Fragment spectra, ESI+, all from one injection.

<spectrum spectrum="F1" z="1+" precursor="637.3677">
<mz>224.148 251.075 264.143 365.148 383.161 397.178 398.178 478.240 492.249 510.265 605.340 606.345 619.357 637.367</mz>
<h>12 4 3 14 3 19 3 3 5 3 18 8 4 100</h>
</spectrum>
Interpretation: Formula C30H49FN8O4S ([M+H]+), rings plus double bonds: 10. No structure assigned. Retention time: 3.0 min.
Peak formulas, by exact mass: m/z 224.148 C10H23FNOS+ | m/z 365.148 C14H18FN8O3+ | m/z 510.265 C23H37FN7O3S+ | m/z 605.340 C29H46FN8O3S+ (loss of CH4O) | m/z 637.367 C30H50FN8O4S+ precursor

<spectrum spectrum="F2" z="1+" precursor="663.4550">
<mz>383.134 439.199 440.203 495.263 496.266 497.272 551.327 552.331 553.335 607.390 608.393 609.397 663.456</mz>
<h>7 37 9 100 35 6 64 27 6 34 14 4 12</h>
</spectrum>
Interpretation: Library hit: Tris(2,4-di-tert-butylphenyl)phosphate; C42H63O4P; [M+H]+; CC(C)(C)c1ccc(OP(=O)(Oc2ccc(C(C)(C)C)cc2C(C)(C)C)Oc2ccc(C(C)(C)C)cc2C(C)(C)C)c(C(C)(C)C)c1. (Organic acids and derivatives > Organic phosphoric acids and derivatives). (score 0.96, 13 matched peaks). Retention time: 8.0 min.
Peak formulas, by exact mass: m/z 551.327 C34H48O4P+ | m/z 607.390 C38H56O4P+ (loss of C4H8) | m/z 663.456 C42H64O4P+ precursor

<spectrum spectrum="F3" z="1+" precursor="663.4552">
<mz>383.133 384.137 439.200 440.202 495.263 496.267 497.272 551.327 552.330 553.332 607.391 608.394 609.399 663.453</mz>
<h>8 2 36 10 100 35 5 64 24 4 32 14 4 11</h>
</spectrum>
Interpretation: Putatively Tris(2,4-di-tert-butylphenyl)phosphate (C42H63O4P, [M+H]+): CC(C)(C)c1ccc(OP(=O)(Oc2ccc(C(C)(C)C)cc2C(C)(C)C)Oc2ccc(C(C)(C)C)cc2C(C)(C)C)c(C(C)(C)C)c1. Class: Organic phosphoric acids and derivatives. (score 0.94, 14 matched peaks). Retention time: 8.0 min.
Peak formulas, by exact mass: m/z 551.327 C34H48O4P+ | m/z 607.391 C38H56O4P+ (loss of C4H8) | m/z 663.453 C42H64O4P+ precursor

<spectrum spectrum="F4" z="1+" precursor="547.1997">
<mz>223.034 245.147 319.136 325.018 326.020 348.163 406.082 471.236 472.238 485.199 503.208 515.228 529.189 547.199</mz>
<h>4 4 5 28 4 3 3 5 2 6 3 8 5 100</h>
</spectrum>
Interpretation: Formula only (level 4): C22H27FN10O4S, [M+H]+. Retention time: 1.2 min.
Peak formulas, by exact mass: m/z 223.034 C10H8FN2OS+ | m/z 471.236 C21H28FN10O2+ (loss of CO2S) | m/z 485.199 C21H26FN10OS+ (loss of CH2O3) | m/z 503.208 C21H28FN10O2S+ (loss of CO2) | m/z 515.228 C22H28FN10O4+ (loss of S) | m/z 529.189 C22H26FN10O3S+ (loss of H2O) | m/z 547.199 C22H28FN10O4S+ precursor

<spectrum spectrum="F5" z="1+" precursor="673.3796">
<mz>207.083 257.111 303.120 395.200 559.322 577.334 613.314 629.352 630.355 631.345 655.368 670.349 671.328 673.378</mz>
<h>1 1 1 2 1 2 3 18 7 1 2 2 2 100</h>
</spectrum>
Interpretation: Formula C31H51ClF2N8O4 ([M+H]+), rings plus double bonds: 9. No structure assigned. Retention time: 0.5 min.
Peak formulas, by exact mass: m/z 559.322 C28H46ClF2N4O3+ | m/z 655.368 C31H50ClF2N8O3+ (loss of H2O) | m/z 673.378 C31H52ClF2N8O4+ precursor

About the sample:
Organism or sample type: Lyngbya sp.
Instrument: impact HD
Shrimp association: shrimp
Latitude and longitude as deposited: 10.26 S, 150.77 E
Setting: Papua New Guinea
Material: cyanobacterial biomass
Extract: dichloromethane-methanol (2:1)
Data set: Moorena bouillonii extracts
Tags: Cyanobacterium, Moorena bouillonii
Repository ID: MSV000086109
